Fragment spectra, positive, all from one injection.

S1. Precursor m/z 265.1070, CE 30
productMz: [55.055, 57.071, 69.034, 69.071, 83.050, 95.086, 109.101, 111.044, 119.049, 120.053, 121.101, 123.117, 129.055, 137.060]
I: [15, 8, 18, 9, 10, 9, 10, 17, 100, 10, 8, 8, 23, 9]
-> Ion formula C14H17O5+; adduct and structure open. It comes off at 4.4 min.

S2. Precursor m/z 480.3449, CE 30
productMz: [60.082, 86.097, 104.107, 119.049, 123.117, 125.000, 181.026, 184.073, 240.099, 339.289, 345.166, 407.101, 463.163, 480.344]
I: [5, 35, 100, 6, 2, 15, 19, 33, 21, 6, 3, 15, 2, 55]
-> C24H51NO6P+; most likely C24H50NO6P as [M+H]+. No structure assigned. It comes off at 4.4 min.

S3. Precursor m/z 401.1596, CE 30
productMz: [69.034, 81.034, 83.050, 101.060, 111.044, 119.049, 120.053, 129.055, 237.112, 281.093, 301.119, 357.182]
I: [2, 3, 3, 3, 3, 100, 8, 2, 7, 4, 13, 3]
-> C22H25O7+; most likely C22H24O7 as [M+H]+. No structure assigned. Likely class: Benzene and substituted derivatives. It comes off at 4.4 min.

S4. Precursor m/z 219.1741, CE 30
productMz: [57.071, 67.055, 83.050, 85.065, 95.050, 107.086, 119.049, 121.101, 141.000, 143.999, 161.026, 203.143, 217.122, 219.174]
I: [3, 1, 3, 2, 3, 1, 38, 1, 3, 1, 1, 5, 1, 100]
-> Ion formula C15H23O+; adduct and structure open. It comes off at 4.4 min.
Ranked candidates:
- 9% 3,5-Di-tert-butyl-4-hydroxybenzyl alcohol, CC(C)(C)c1cc(CO)cc(C(C)(C)C)c1O as [M+H-H2O]+
- 7% 2,6-di-tert-butyl-4-methoxyphenol, COc1cc(C(C)(C)C)c(O)c(C(C)(C)C)c1 as [M+H-H2O]+
- 4% 3,5-Di-tert-butylbenzaldehyde, CC(C)(C)c1cc(C=O)cc(C(C)(C)C)c1 as [M+H]+
- 80% something else

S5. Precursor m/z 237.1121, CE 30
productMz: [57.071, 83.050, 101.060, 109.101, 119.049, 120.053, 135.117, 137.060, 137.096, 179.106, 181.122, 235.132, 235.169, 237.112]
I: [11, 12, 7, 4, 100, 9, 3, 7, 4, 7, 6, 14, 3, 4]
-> C13H17O4+; most likely C13H16O4 as [M+H]+. No structure assigned. It comes off at 4.5 min.
Ranked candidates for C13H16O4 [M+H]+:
- 8% [(2R,3R)-3-hydroxyoxolan-2-yl]methyl 4-methylbenzoate, Cc1ccc(C(=O)OCC2OCCC2O)cc1
- 3% [(2R,3S)-2-(hydroxymethyl)oxolan-3-yl] 4-methylbenzoate, Cc1ccc(C(=O)OC2CCOC2CO)cc1
- 89% something else

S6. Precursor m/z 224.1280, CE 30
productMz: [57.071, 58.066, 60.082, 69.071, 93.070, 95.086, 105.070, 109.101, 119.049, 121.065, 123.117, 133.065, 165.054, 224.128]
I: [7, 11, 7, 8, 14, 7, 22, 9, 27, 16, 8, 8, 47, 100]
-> Ion formula C12H18NO3+; adduct and structure open. It comes off at 4.5 min.

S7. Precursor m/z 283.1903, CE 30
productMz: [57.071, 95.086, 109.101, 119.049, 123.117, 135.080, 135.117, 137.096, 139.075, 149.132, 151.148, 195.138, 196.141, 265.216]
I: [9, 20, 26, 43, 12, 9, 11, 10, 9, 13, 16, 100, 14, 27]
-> C16H27O4+; most likely C16H26O4 as [M+H]+. No structure assigned. It comes off at 4.5 min.

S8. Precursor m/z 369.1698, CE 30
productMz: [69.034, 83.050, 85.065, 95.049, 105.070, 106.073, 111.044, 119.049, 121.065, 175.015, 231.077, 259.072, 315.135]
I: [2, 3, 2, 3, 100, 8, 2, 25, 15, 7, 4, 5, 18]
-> Ion formula C22H25O5+; adduct and structure open. It comes off at 4.5 min.
Ranked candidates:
- 30% Cc1ccc(C2OC3COC(c4ccc(C)cc4)OC3C(C(O)CO)O2)cc1 as [M+H-H2O]+
- 4% Cc1ccc(C2OCC3OC4COC(c5ccc(C)cc5)OC4C3O2)cc1 as [M+H]+ (in silico)
- 4% Cc1ccc(C2OCC3OCC4OC(c5ccc(C)cc5)OC4C3O2)cc1 as [M+H]+ (in silico)
- 62% something else

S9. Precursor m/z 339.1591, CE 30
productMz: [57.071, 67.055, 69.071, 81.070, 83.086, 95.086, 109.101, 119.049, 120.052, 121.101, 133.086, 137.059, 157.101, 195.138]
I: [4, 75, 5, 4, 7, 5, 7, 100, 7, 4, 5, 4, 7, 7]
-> C21H23O4+; most likely C21H22O4 as [M+H]+. No structure assigned. It comes off at 4.5 min.

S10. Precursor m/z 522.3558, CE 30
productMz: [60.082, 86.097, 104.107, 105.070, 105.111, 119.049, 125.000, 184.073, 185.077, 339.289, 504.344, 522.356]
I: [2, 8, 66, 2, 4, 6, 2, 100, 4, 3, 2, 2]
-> [M+H]+ of LPC 18:1, C26H52NO7P (rule-based lipid annotation). It comes off at 4.6 min.

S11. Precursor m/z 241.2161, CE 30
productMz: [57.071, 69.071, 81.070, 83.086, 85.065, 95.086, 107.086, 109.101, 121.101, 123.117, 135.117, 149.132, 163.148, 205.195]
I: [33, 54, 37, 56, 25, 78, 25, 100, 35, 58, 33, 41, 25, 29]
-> Ion formula C15H29O2+; adduct and structure open. It comes off at 4.6 min.

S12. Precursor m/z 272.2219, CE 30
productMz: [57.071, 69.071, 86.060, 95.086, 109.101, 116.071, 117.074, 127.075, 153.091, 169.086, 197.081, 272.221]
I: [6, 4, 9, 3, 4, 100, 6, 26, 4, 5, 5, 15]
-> Ion formula C15H30NO3+; adduct and structure open. It comes off at 4.6 min.

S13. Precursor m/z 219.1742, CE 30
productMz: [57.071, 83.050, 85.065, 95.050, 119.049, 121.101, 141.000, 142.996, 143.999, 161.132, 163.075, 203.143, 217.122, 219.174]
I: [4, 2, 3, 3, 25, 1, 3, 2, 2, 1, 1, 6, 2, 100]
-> Ion formula C15H23O+; adduct and structure open. It comes off at 4.6 min.
Ranked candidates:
- 9% 3,5-Di-tert-butyl-4-hydroxybenzyl alcohol, CC(C)(C)c1cc(CO)cc(C(C)(C)C)c1O as [M+H-H2O]+
- 7% 2,6-di-tert-butyl-4-methoxyphenol, COc1cc(C(C)(C)C)c(O)c(C(C)(C)C)c1 as [M+H-H2O]+
- 4% 3,5-Di-tert-butylbenzaldehyde, CC(C)(C)c1cc(C=O)cc(C(C)(C)C)c1 as [M+H]+
- 80% something else

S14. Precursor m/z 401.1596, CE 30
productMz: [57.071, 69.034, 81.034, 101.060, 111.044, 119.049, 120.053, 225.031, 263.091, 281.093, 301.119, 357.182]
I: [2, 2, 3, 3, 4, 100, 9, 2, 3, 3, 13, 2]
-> C22H25O7+; most likely C22H24O7 as [M+H]+. No structure assigned. Likely class: Benzene and substituted derivatives. It comes off at 4.6 min.

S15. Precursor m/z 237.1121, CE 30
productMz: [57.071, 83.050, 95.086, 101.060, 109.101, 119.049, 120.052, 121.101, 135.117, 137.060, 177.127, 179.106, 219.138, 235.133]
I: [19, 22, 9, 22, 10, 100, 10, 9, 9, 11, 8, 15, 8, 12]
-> C13H17O4+; most likely C13H16O4 as [M+H]+. No structure assigned. It comes off at 4.6 min.
Ranked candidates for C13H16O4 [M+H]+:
- 8% [(2R,3S)-2-(hydroxymethyl)oxolan-3-yl] 4-methylbenzoate, Cc1ccc(C(=O)OC2CCOC2CO)cc1
- 4% [(2R,3R)-3-hydroxyoxolan-2-yl]methyl 4-methylbenzoate, Cc1ccc(C(=O)OCC2OCCC2O)cc1
- 88% something else

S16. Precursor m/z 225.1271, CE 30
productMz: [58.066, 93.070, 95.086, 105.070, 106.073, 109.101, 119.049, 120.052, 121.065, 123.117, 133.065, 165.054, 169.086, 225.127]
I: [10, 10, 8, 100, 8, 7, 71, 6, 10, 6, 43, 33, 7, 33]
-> Ion formula C16H17O+; adduct and structure open. Likely class: Stilbenes. It comes off at 4.7 min.

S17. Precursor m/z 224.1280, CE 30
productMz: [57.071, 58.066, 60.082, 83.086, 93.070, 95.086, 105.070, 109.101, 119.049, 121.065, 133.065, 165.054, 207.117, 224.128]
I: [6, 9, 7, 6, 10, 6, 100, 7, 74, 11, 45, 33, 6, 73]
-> C12H18NO3+; most likely C12H14O3 as [M+NH4]+. No structure assigned. It comes off at 4.7 min.

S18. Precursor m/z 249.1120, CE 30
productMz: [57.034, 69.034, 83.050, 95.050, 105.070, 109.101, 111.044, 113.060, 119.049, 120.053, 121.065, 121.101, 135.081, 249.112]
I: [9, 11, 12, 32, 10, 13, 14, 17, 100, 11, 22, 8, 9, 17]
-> Ion formula C14H17O4+; adduct and structure open. It comes off at 4.7 min.
Ranked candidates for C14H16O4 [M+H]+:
- 10% Cc1ccc(C2OCC3OC=CC(O)C3O2)cc1
- 90% something else

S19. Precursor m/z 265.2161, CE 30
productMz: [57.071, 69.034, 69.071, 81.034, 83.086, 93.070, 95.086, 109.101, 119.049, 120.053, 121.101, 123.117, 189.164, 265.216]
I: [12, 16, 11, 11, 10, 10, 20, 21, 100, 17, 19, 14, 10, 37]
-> Ion formula C17H29O2+; adduct and structure open. It comes off at 4.7 min.

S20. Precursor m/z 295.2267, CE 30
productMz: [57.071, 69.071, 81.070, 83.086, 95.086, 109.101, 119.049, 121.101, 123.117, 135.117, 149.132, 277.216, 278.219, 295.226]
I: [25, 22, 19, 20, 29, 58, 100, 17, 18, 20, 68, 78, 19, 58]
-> Ion formula C18H31O3+; adduct and structure open. It comes off at 4.7 min.

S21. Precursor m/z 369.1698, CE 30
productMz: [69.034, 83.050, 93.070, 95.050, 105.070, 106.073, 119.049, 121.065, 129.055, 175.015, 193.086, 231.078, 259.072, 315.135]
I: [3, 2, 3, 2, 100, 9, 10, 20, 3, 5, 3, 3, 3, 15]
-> Ion formula C22H25O5+; adduct and structure open. It comes off at 4.7 min.
Ranked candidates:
- 30% Cc1ccc(C2OC3COC(c4ccc(C)cc4)OC3C(C(O)CO)O2)cc1 as [M+H-H2O]+
- 4% Cc1ccc(C2OCC3OC4COC(c5ccc(C)cc5)OC4C3O2)cc1 as [M+H]+ (in silico)
- 4% Cc1ccc(C2OCC3OCC4OC(c5ccc(C)cc5)OC4C3O2)cc1 as [M+H]+ (in silico)
- 62% something else

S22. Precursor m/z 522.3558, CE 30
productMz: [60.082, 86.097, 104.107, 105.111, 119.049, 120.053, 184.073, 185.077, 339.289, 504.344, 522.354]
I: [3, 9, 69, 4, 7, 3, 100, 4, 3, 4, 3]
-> [M+H]+ of LPC 18:1, C26H52NO7P (rule-based lipid annotation). Double-bond position and branching are not determined. It comes off at 4.7 min.

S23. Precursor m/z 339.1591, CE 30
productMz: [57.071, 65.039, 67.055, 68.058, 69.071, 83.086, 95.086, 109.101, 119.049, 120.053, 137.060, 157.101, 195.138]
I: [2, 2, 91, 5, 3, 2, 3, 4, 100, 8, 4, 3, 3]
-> C21H23O4+; most likely C21H22O4 as [M+H]+. No structure assigned. Likely class: Benzene and substituted derivatives. It comes off at 4.7 min.

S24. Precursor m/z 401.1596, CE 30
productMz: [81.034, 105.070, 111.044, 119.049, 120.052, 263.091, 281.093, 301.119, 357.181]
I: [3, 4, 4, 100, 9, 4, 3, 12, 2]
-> C22H25O7+; most likely C22H24O7 as [M+H]+. No structure assigned. Likely class: Benzene and substituted derivatives. It comes off at 4.8 min.

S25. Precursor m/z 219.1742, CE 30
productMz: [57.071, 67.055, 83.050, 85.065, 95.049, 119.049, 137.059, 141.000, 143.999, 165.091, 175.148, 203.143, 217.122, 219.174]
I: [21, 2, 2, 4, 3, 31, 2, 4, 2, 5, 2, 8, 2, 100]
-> Ion formula C15H23O+; adduct and structure open. It comes off at 4.8 min.
Ranked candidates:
- 9% 3,5-Di-tert-butyl-4-hydroxybenzyl alcohol, CC(C)(C)c1cc(CO)cc(C(C)(C)C)c1O as [M+H-H2O]+
- 7% 2,6-di-tert-butyl-4-methoxyphenol, COc1cc(C(C)(C)C)c(O)c(C(C)(C)C)c1 as [M+H-H2O]+
- 4% 3,5-Di-tert-butylbenzaldehyde, CC(C)(C)c1cc(C=O)cc(C(C)(C)C)c1 as [M+H]+
- 80% something else

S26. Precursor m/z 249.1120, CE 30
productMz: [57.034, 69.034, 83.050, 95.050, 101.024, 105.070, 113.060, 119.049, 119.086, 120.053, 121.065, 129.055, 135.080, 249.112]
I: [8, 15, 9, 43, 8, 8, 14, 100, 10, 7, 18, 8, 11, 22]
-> Ion formula C14H17O4+; adduct and structure open. It comes off at 4.8 min.

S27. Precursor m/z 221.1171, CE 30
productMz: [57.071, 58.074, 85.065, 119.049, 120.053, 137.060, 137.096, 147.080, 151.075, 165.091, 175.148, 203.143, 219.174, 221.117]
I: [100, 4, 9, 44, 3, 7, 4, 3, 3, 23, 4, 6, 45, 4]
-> Ion formula C13H17O3+; adduct and structure open. It comes off at 4.9 min.
Ranked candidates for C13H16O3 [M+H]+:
- 33% pibecarb, CC(C)(C)C(=O)OCC(=O)c1ccccc1
- 67% something else

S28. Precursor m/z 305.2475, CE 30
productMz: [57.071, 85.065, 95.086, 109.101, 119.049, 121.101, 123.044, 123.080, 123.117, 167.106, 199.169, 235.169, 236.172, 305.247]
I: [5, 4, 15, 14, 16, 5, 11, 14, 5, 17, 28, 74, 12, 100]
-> Ion formula C20H33O2+; adduct and structure open. It comes off at 4.9 min.

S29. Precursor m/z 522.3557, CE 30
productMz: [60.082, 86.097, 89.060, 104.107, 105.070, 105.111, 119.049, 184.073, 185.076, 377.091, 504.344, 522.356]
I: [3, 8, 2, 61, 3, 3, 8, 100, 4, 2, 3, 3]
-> lysophosphatidylcholine; LPC 18:1; C26H52NO7P; [M+H]+. It comes off at 4.9 min.

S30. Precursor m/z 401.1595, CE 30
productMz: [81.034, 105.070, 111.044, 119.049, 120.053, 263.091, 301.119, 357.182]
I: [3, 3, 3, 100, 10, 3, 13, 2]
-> C22H25O7+; most likely C22H24O7 as [M+H]+. No structure assigned. It comes off at 5.0 min.

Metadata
Source: Cricetulus griseus
Instrument: Thermo Q Exactive Orbitrap
This injection: material: Golgi membrane from CHO cells; extract: acidified chloroform/methanol (1:2); chromatography: Reversed phase; ACQUITY BEH C8 column (2.1 × 100 mm, 1.7 µm); Golgi membrane sample
Title: Analysis of short chain phosphatidylcholine (PC) on the Golgi membrane
